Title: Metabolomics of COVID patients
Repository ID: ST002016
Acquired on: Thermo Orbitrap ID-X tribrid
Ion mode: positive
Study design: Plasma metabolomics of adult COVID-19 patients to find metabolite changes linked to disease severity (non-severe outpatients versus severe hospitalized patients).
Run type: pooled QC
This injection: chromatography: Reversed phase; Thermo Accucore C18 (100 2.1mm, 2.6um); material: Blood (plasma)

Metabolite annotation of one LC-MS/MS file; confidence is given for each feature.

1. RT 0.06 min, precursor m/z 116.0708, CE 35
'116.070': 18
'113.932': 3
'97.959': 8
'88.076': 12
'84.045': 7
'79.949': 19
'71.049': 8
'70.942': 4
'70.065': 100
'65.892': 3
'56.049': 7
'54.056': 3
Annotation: Ion formula C5H10NO2+; adduct and structure open. Class: Carboxylic acids and derivatives.
Fragment ions: 56.049: C3H6N+ (C2H4O2 lost) | 70.065: C4H8N+ (CH2O2 lost) | 71.049: C4H7O+ (CH3NO lost) | 84.045: C4H6NO+ (CH4O lost) | 88.076: C4H10NO+ (CO lost) | 116.070: C5H10NO2+ precursor

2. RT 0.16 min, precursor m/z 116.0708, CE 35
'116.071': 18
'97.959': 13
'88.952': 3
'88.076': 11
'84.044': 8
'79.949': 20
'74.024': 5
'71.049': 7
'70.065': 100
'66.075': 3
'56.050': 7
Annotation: Ion formula C5H10NO2+; adduct and structure open.
Fragment ions: 56.050: C3H6N+ (C2H4O2 lost) | 70.065: C4H8N+ (CH2O2 lost) | 71.049: C4H7O+ (CH3NO lost) | 74.024: C2H4NO2+ (C3H6 lost) | 84.044: C4H6NO+ (CH4O lost) | 88.076: C4H10NO+ (CO lost) | 116.071: C5H10NO2+ precursor

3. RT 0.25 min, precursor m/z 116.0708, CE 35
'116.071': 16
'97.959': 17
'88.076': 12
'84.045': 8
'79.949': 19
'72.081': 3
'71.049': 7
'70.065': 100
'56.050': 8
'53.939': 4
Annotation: Ion C5H10NO2+, likely [M+H]+ of C5H9NO2; structure open. Class: Carboxylic acids and derivatives.
Fragment ions: 56.050: C3H6N+ (C2H4O2 lost) | 70.065: C4H8N+ (CH2O2 lost) | 71.049: C4H7O+ (CH3NO lost) | 84.045: C4H6NO+ (CH4O lost) | 88.076: C4H10NO+ (CO lost) | 116.071: C5H10NO2+ precursor

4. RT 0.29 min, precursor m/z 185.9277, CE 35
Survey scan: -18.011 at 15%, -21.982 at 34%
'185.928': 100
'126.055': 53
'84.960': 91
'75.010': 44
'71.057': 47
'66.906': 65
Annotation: Unknown.

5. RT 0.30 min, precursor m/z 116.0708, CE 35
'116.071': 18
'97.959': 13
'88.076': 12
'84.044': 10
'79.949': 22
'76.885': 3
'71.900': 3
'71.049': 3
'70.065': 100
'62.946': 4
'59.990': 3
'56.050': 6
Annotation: Ion formula C5H10NO2+; adduct and structure open.
Fragment ions: 56.050: C3H6N+ (C2H4O2 lost) | 70.065: C4H8N+ (CH2O2 lost) | 84.044: C4H6NO+ (CH4O lost) | 88.076: C4H10NO+ (CO lost) | 116.071: C5H10NO2+ precursor

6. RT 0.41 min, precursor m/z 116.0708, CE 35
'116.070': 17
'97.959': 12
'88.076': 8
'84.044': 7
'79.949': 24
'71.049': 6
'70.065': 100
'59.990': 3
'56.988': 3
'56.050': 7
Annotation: Ion formula C5H10NO2+; adduct and structure open.
Fragment ions: 56.050: C3H6N+ (C2H4O2 lost) | 70.065: C4H8N+ (CH2O2 lost) | 71.049: C4H7O+ (CH3NO lost) | 84.044: C4H6NO+ (CH4O lost) | 88.076: C4H10NO+ (CO lost) | 116.070: C5H10NO2+ precursor

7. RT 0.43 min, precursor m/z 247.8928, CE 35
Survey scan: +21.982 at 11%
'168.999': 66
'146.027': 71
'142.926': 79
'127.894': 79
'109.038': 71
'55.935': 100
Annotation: No annotation.

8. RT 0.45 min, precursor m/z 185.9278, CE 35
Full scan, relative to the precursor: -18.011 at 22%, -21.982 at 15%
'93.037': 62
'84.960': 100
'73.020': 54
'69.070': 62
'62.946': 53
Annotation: No annotation.

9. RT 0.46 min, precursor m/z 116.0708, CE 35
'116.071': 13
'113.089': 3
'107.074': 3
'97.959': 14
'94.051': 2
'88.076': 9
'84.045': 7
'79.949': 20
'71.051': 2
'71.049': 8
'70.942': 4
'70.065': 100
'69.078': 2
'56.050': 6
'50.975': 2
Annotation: Ion formula C5H10NO2+; adduct and structure open.
Fragment ions: 56.050: C3H6N+ (C2H4O2 lost) | 70.065: C4H8N+ (CH2O2 lost) | 71.049: C4H7O+ (CH3NO lost) | 84.045: C4H6NO+ (CH4O lost) | 88.076: C4H10NO+ (CO lost) | 116.071: C5H10NO2+ precursor

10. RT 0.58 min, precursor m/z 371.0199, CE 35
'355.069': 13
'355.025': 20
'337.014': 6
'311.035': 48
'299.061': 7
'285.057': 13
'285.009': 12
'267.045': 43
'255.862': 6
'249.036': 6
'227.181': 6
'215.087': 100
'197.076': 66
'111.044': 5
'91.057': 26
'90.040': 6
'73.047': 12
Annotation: Unassigned.

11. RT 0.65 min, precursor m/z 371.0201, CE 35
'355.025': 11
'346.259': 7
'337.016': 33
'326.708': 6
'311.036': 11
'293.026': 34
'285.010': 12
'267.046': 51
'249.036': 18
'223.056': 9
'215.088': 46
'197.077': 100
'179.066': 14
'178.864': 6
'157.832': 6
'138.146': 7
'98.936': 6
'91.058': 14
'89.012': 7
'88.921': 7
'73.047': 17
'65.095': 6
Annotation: Not annotated.

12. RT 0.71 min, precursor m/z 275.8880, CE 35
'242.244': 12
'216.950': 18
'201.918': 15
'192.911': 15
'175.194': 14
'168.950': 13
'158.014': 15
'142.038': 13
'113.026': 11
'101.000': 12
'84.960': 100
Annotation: Unknown.

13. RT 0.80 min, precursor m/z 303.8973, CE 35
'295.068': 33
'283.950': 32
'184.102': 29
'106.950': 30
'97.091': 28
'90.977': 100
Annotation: No confident match or formula.

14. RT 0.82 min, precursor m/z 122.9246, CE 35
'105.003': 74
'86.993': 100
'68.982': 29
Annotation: No annotation.

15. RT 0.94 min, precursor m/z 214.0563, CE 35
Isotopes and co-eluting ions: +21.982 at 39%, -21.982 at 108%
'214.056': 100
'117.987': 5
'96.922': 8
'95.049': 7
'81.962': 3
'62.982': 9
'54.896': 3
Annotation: Unknown.

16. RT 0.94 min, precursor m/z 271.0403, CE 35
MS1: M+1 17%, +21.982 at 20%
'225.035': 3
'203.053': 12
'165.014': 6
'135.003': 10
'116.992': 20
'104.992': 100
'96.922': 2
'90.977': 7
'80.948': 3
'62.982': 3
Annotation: No annotation.

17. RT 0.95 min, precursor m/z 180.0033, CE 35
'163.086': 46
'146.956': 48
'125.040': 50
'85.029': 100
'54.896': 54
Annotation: No confident match or formula.

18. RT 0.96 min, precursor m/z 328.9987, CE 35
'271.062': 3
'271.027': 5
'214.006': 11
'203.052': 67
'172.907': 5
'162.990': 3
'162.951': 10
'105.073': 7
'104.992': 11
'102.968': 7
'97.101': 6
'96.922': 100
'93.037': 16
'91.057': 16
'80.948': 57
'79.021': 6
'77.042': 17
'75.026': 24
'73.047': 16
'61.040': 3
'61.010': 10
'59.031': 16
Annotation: No confident match or formula.

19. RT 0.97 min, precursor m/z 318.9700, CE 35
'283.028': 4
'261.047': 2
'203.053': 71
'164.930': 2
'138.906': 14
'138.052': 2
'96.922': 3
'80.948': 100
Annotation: No confident match or formula.

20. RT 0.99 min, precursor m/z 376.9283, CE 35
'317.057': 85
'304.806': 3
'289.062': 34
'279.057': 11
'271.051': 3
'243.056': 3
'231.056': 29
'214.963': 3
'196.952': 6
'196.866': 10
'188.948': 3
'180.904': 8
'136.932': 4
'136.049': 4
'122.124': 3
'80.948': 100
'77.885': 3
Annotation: Unknown.
